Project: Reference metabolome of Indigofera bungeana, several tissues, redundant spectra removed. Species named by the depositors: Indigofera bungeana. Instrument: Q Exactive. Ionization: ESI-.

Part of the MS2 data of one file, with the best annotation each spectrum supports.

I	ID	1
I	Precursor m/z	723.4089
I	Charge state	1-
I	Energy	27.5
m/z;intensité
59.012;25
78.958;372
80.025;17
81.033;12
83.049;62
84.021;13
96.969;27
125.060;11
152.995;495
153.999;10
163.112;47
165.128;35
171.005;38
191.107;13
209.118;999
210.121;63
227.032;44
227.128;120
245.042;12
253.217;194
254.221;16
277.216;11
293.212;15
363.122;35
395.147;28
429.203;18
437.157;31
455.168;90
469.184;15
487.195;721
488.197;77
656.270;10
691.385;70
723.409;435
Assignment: C35H64O13P-; most likely C35H65O13P as [M-H]-. No structure assigned. Likely class: Glycerophospholipids.
Annotated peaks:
- m/z 209.118 C12H17O3-
- m/z 227.032 C6H12O7P-
- m/z 227.128 C12H19O4-
- m/z 253.217 C16H29O2-
- m/z 455.168 C18H32O11P-
- m/z 487.195 C19H36O12P-
- m/z 691.385 C34H60O12P- loss of CH4O
- m/z 723.409 C35H64O13P- (precursor)

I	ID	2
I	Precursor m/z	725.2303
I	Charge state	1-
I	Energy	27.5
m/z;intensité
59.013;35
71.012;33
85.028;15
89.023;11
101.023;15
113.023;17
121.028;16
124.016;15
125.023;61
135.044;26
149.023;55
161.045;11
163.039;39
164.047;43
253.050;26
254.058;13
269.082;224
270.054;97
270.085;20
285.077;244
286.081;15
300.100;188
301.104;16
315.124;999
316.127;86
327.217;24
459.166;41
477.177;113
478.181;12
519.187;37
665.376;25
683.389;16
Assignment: C33H41O18-; most likely C33H42O18 as [M-H]-. No structure assigned.
Annotated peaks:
- m/z 269.082 C16H13O4-
- m/z 285.077 C16H13O5-
- m/z 300.100 C17H16O5-•
- m/z 315.124 C18H19O5-
- m/z 459.166 C24H27O9-
- m/z 477.177 C24H29O10-

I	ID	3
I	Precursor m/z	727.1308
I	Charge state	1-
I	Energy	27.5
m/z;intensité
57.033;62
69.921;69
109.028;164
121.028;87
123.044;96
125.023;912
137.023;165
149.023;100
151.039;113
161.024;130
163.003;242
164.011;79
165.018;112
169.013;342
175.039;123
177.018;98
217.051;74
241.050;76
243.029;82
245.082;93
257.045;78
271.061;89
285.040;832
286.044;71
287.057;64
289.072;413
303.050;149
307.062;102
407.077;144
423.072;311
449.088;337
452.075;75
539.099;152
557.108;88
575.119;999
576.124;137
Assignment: Ion formula C37H27O16-; adduct and structure open.
Annotated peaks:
- m/z 151.039 C8H7O3-
- m/z 161.024 C9H5O3-
- m/z 169.013 C7H5O5-
- m/z 175.039 C10H7O3-
- m/z 177.018 C9H5O4-
- m/z 217.051 C12H9O4-
- m/z 241.050 C14H9O4-
- m/z 243.029 C13H7O5-
- m/z 245.082 C14H13O4-
- m/z 257.045 C14H9O5-
- m/z 271.061 C15H11O5-
- m/z 285.040 C15H9O6-
- m/z 287.057 C15H11O6-
- m/z 289.072 C15H13O6-
- m/z 303.050 C15H11O7-
- m/z 307.062 C18H11O5-
- m/z 407.077 C22H15O8-
- m/z 423.072 C22H15O9-
- m/z 449.088 C24H17O9-
- m/z 539.099 C30H19O10-
- m/z 557.108 C30H21O11-
- m/z 575.119 C30H23O12-

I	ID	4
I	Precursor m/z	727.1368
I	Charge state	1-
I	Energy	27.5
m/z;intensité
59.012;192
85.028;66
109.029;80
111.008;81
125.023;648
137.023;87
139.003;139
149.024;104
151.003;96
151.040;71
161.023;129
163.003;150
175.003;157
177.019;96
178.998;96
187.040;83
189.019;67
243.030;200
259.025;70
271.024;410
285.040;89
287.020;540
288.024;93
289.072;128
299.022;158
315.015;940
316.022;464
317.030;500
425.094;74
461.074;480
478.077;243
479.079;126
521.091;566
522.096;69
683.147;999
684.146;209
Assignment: C30H31O21-; most likely C30H32O21 as [M-H]-. No structure assigned. Likely class: Flavonoids.
Annotated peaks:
- m/z 109.029 C6H5O2-
- m/z 111.008 C5H3O3-
- m/z 149.024 C8H5O3-
- m/z 151.040 C8H7O3-
- m/z 177.019 C9H5O4-
- m/z 187.040 C11H7O3-
- m/z 243.030 C13H7O5-
- m/z 259.025 C13H7O6-
- m/z 285.040 C15H9O6-
- m/z 289.072 C15H13O6-
- m/z 316.022 C15H8O8-•
- m/z 317.030 C15H9O8-
- m/z 425.094 C15H21O14-
- m/z 461.074 C21H17O12-
- m/z 478.077 C21H18O13-•
- m/z 683.147 C29H31O19- loss of CO2

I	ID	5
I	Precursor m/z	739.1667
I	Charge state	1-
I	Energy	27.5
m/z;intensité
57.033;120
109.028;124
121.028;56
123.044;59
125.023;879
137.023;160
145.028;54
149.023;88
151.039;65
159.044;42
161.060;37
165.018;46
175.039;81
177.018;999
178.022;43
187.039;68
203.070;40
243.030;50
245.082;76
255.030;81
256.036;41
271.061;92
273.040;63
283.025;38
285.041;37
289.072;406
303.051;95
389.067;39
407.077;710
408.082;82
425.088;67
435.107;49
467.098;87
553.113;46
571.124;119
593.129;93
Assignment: Ion formula C39H31O15-; adduct and structure open.
Annotated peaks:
- m/z 159.044 C10H7O2-
- m/z 165.018 C8H5O4-
- m/z 177.018 C9H5O4-
- m/z 187.039 C11H7O3-
- m/z 243.030 C13H7O5-
- m/z 245.082 C14H13O4-
- m/z 271.061 C15H11O5-
- m/z 273.040 C14H9O6-
- m/z 289.072 C15H13O6-
- m/z 303.051 C15H11O7-
- m/z 407.077 C22H15O8-
- m/z 425.088 C22H17O9-
- m/z 467.098 C24H19O10-
- m/z 553.113 C31H21O10-
- m/z 571.124 C31H23O11-
- m/z 593.129 C30H25O13-

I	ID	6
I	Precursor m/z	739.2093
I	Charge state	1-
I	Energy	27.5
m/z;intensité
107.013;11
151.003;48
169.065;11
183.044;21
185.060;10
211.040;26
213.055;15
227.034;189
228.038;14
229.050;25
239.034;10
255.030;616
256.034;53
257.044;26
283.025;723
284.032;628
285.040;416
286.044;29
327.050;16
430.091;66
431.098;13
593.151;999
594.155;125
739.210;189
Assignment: Kaempferol-3-Glucoside-2''-Rhamnoside-7-Rhamnoside, CC1OC(Oc2cc(O)c3c(=O)c(OC4OC(CO)C(O)C(O)C4OC4OC(C)C(O)C(O)C4O)c(-c4ccc(O)cc4)oc3c2)C(O)C(O)C1O or a close isomer (C33H40O19, [M-H]-).
Structure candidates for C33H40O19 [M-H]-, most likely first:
- CC1OC(Oc2cc(O)c3c(=O)c(OC4OC(C)C(O)C(O)C4OC4OC(CO)C(O)C(O)C4O)c(-c4ccc(O)cc4)oc3c2)C(O)C(O)C1O (0.12)
- Kaempferol-3-Glucoside-2''-Rhamnoside-7-Rhamnoside, CC1OC(Oc2cc(O)c3c(=O)c(OC4OC(CO)C(O)C(O)C4OC4OC(C)C(O)C(O)C4O)c(-c4ccc(O)cc4)oc3c2)C(O)C(O)C1O (0.09)
- CC1OC(Oc2cc(O)c3c(=O)c(OC4OC(C)C(OC5OC(CO)C(O)C(O)C5O)C(O)C4O)c(-c4ccc(O)cc4)oc3c2)C(O)C(O)C1O (0.05)
- CC1OC(Oc2c(-c3ccc(O)cc3)oc3cc(OC4OC(CO)C(O)C(O)C4OC4OC(C)C(O)C(O)C4O)cc(O)c3c2=O)C(O)C(O)C1O (0.05)
- none of these (0.69)
Annotated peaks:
- m/z 227.034 C13H7O4-
- m/z 284.032 C15H8O6-•
- m/z 285.040 C15H9O6-
- m/z 593.151 C27H29O15-
- m/z 739.210 C33H39O19- (precursor)

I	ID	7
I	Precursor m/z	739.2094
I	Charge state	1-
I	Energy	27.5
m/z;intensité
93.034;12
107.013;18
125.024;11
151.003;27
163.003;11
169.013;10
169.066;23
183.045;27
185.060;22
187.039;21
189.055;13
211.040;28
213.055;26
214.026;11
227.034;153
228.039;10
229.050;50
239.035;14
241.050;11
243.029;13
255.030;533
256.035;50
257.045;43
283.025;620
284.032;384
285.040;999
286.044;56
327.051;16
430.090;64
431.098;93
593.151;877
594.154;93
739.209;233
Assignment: Kaempferol-3-Glucoside-2''-Rhamnoside-7-Rhamnoside, CC1OC(Oc2cc(O)c3c(=O)c(OC4OC(CO)C(O)C(O)C4OC4OC(C)C(O)C(O)C4O)c(-c4ccc(O)cc4)oc3c2)C(O)C(O)C1O or a close isomer (C33H40O19, [M-H]-). Likely class: Flavonoids.
Structure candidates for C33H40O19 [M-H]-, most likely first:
- CC1OC(Oc2cc(O)c3c(=O)c(OC4OC(C)C(O)C(O)C4OC4OC(CO)C(O)C(O)C4O)c(-c4ccc(O)cc4)oc3c2)C(O)C(O)C1O (0.12)
- Kaempferol-3-Glucoside-2''-Rhamnoside-7-Rhamnoside, CC1OC(Oc2cc(O)c3c(=O)c(OC4OC(CO)C(O)C(O)C4OC4OC(C)C(O)C(O)C4O)c(-c4ccc(O)cc4)oc3c2)C(O)C(O)C1O (0.09)
- CC1OC(Oc2cc(O)c3c(=O)c(OC4OC(C)C(OC5OC(CO)C(O)C(O)C5O)C(O)C4O)c(-c4ccc(O)cc4)oc3c2)C(O)C(O)C1O (0.05)
- CC1OC(Oc2c(-c3ccc(O)cc3)oc3cc(OC4OC(CO)C(O)C(O)C4OC4OC(C)C(O)C(O)C4O)cc(O)c3c2=O)C(O)C(O)C1O (0.05)
- none of these (0.69)
Annotated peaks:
- m/z 227.034 C13H7O4-
- m/z 229.050 C13H9O4-
- m/z 257.045 C14H9O5-
- m/z 284.032 C15H8O6-•
- m/z 285.040 C15H9O6-
- m/z 431.098 C21H19O10-
- m/z 593.151 C27H29O15-
- m/z 739.209 C33H39O19- (precursor)

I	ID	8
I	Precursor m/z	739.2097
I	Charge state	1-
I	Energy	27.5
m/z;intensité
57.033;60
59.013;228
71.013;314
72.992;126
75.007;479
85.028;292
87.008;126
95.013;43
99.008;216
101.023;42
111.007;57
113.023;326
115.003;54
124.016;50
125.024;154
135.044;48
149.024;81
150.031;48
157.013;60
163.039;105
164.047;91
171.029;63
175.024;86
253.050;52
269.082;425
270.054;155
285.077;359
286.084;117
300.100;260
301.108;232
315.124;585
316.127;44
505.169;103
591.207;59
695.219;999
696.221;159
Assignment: C33H39O19-; most likely C33H40O19 as [M-H]-. No structure assigned.
Annotated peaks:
- m/z 125.024 C6H5O3-
- m/z 135.044 C8H7O2-
- m/z 149.024 C8H5O3-
- m/z 157.013 C6H5O5-
- m/z 163.039 C9H7O3-
- m/z 171.029 C7H7O5-
- m/z 175.024 C6H7O6-
- m/z 253.050 C15H9O4-
- m/z 269.082 C16H13O4-
- m/z 270.054 C15H10O5-•
- m/z 285.077 C16H13O5-
- m/z 286.084 C16H14O5-•
- m/z 300.100 C17H16O5-•
- m/z 301.108 C17H17O5-
- m/z 315.124 C18H19O5-
- m/z 591.207 C29H35O13-
- m/z 695.219 C32H39O17- loss of CO2

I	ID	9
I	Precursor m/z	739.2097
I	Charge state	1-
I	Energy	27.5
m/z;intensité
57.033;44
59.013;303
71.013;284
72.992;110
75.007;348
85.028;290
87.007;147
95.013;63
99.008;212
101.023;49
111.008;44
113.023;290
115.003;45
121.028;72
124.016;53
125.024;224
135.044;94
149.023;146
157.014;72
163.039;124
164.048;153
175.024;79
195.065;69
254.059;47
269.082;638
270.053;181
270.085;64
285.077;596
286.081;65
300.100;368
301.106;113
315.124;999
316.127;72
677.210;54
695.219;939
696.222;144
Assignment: C33H39O19-; most likely C33H40O19 as [M-H]-. No structure assigned.
Annotated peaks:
- m/z 115.003 C4H3O4-
- m/z 125.024 C6H5O3-
- m/z 149.023 C8H5O3-
- m/z 157.014 C6H5O5-
- m/z 164.048 C9H8O3-•
- m/z 175.024 C6H7O6-
- m/z 269.082 C16H13O4-
- m/z 270.053 C15H10O5-•
- m/z 285.077 C16H13O5-
- m/z 300.100 C17H16O5-•
- m/z 315.124 C18H19O5-
- m/z 677.210 C32H37O16- loss of CH2O3
- m/z 695.219 C32H39O17- loss of CO2

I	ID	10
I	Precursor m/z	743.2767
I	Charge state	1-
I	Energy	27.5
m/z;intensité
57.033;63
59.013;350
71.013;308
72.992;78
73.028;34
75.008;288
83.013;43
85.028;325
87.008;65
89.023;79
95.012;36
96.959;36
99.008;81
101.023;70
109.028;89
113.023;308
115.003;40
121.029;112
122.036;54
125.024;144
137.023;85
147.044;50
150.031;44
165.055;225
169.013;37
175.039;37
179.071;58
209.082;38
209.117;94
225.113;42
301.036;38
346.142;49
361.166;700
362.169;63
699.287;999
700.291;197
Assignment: Ion formula C34H47O18-; adduct and structure open.
Annotated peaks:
- m/z 125.024 C6H5O3-
- m/z 147.044 C9H7O2-
- m/z 165.055 C9H9O3-
- m/z 179.071 C10H11O3-
- m/z 209.117 C12H17O3-
- m/z 225.113 C12H17O4-
- m/z 361.166 C20H25O6-
- m/z 699.287 C33H47O16- loss of CO2

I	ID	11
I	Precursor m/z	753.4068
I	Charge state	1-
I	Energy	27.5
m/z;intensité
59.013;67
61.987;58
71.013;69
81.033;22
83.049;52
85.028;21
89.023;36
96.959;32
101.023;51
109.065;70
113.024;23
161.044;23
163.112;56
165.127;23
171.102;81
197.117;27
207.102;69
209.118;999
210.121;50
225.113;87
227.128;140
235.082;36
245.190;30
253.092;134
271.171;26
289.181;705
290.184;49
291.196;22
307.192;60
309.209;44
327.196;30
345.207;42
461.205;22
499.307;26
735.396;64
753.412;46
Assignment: Formula only (level 4): C39H53F3N8O4, [M-H]-.
Annotated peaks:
- m/z 253.092 C8H12F3N4O2-
- m/z 735.396 C39H50F3N8O3- loss of H2O
- m/z 753.412 C39H52F3N8O4- (precursor)

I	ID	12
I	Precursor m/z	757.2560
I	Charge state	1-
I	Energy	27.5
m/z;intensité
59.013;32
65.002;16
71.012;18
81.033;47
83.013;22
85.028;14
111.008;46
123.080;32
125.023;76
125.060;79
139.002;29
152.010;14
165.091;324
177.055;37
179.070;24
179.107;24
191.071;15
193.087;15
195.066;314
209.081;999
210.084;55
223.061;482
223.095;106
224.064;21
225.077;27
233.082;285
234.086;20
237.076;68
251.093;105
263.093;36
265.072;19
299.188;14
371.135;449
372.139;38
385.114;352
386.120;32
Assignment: Ion formula C34H45O19-; adduct and structure open.
Annotated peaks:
- m/z 125.023 C6H5O3-
- m/z 165.091 C10H13O2-
- m/z 195.066 C10H11O4-
- m/z 209.081 C11H13O4-
- m/z 223.061 C11H11O5-
- m/z 233.082 C13H13O4-
- m/z 251.093 C13H15O5-
- m/z 371.135 C17H23O9-
- m/z 385.114 C17H21O10-

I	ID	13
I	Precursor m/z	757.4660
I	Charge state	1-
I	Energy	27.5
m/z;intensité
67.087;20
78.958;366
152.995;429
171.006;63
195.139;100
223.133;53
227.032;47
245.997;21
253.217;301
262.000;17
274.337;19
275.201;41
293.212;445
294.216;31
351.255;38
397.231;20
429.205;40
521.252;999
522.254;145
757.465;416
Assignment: C40H70O11P-; most likely C40H71O11P as [M-H]-. No structure assigned.
Annotated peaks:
- m/z 171.006 C3H8O6P-
- m/z 195.139 C12H19O2-
- m/z 223.133 C13H19O3-
- m/z 227.032 C6H12O7P-
- m/z 253.217 C16H29O2-
- m/z 275.201 C18H27O2-
- m/z 293.212 C18H29O3-
- m/z 429.205 C21H34O7P-
- m/z 521.252 C24H42O10P-
- m/z 757.465 C40H70O11P- (precursor)

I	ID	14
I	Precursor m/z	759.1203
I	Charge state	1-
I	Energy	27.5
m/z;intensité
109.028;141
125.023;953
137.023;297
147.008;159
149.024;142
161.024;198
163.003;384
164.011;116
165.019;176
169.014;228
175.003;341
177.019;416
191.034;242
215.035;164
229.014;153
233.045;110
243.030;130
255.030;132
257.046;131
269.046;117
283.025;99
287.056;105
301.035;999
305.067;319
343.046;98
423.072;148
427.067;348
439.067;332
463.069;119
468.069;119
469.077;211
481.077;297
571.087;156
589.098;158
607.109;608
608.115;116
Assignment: C37H27O18-; most likely C37H28O18 as [M-H]-. No structure assigned.
Structure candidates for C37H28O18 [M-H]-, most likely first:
- O=C(OC1Cc2c(O)cc3c(c2OC1c1cc(O)c(O)c(O)c1)C1c2c(O)cc(O)cc2OC(c2cc(O)c(O)c(O)c2)(O3)C1O)c1cc(O)c(O)c(O)c1 (0.15)
- Theacitrin A, O=C1C(O)=CC2(C3Oc4cc(O)cc(O)c4CC3OC(=O)c3cc(O)c(O)c(O)c3)C(=C1O)C(=O)C1(O)C(=O)C=C(C3Oc4cc(O)cc(O)c4CC3O)C12 (0.03)
- none of these (0.82)
Annotated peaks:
- m/z 149.024 C8H5O3-
- m/z 161.024 C9H5O3-
- m/z 165.019 C8H5O4-
- m/z 169.014 C7H5O5-
- m/z 177.019 C9H5O4-
- m/z 191.034 C10H7O4-
- m/z 215.035 C12H7O4-
- m/z 233.045 C12H9O5-
- m/z 243.030 C13H7O5-
- m/z 257.046 C14H9O5-
- m/z 269.046 C15H9O5-
- m/z 287.056 C15H11O6-
- m/z 301.035 C15H9O7-
- m/z 305.067 C15H13O7-
- m/z 343.046 C17H11O8-
- m/z 423.072 C22H15O9-
- m/z 427.067 C21H15O10-
- m/z 439.067 C22H15O10-
- m/z 468.069 C23H16O11-•
- m/z 469.077 C23H17O11-
- m/z 481.077 C24H17O11-
- m/z 571.087 C30H19O12-
- m/z 589.098 C30H21O13-
- m/z 607.109 C30H23O14-

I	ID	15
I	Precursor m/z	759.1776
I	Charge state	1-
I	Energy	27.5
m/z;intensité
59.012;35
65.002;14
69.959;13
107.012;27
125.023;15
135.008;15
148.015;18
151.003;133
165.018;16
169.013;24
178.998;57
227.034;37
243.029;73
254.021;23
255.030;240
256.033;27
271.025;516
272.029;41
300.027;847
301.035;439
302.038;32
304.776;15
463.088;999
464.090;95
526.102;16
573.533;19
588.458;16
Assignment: C35H35O19-; most likely C35H36O19 as [M-H]-. No structure assigned. Likely class: Flavonoids.
Annotated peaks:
- m/z 243.029 C13H7O5-
- m/z 300.027 C15H8O7-•
- m/z 301.035 C15H9O7-
- m/z 463.088 C21H19O12-

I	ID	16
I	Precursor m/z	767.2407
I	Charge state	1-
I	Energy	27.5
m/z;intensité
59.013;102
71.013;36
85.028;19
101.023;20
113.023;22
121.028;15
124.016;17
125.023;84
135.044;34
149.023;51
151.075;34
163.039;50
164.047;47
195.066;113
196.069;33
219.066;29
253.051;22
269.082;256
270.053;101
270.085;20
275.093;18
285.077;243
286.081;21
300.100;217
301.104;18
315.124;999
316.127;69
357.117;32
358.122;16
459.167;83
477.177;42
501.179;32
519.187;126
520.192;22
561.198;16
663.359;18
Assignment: Ion formula C35H43O19-; adduct and structure open.
Annotated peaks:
- m/z 163.039 C9H7O3-
- m/z 195.066 C10H11O4-
- m/z 269.082 C16H13O4-
- m/z 270.053 C15H10O5-•
- m/z 285.077 C16H13O5-
- m/z 300.100 C17H16O5-•
- m/z 315.124 C18H19O5-
- m/z 459.167 C24H27O9-
- m/z 477.177 C24H29O10-
- m/z 519.187 C26H31O11-

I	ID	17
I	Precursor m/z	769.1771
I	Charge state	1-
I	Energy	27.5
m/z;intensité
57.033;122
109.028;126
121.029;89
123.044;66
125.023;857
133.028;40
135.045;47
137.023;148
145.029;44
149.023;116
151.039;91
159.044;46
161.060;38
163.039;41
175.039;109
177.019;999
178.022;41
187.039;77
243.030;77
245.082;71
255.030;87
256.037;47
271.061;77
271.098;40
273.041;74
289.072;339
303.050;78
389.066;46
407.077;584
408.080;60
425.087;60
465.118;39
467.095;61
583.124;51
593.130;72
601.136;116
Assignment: Ion formula C40H33O16-; adduct and structure open.
Annotated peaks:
- m/z 121.029 C7H5O2-
- m/z 135.045 C8H7O2-
- m/z 145.029 C9H5O2-
- m/z 159.044 C10H7O2-
- m/z 163.039 C9H7O3-
- m/z 175.039 C10H7O3-
- m/z 177.019 C9H5O4-
- m/z 187.039 C11H7O3-
- m/z 243.030 C13H7O5-
- m/z 245.082 C14H13O4-
- m/z 271.061 C15H11O5-
- m/z 271.098 C16H15O4-
- m/z 273.041 C14H9O6-
- m/z 289.072 C15H13O6-
- m/z 407.077 C22H15O8-
- m/z 425.087 C22H17O9-
- m/z 583.124 C32H23O11-
- m/z 593.130 C30H25O13-
- m/z 601.136 C32H25O12-

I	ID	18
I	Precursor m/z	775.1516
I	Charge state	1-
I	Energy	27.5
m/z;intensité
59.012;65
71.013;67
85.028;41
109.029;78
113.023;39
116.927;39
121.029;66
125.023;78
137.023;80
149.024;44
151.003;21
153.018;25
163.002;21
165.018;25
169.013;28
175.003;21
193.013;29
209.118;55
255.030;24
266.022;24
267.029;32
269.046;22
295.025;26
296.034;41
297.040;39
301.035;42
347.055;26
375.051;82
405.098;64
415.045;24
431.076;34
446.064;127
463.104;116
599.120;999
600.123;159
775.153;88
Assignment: C38H31O18-; most likely C38H32O18 as [M-H]-. No structure assigned.
Annotated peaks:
- m/z 121.029 C7H5O2-
- m/z 149.024 C8H5O3-
- m/z 209.118 C12H17O3-
- m/z 301.035 C15H9O7-
- m/z 375.051 C21H11O7-
- m/z 405.098 C23H17O7-
- m/z 446.064 C24H14O9-•
- m/z 463.104 C25H19O9-
- m/z 599.120 C32H23O12-
- m/z 775.153 C38H31O18- (precursor)
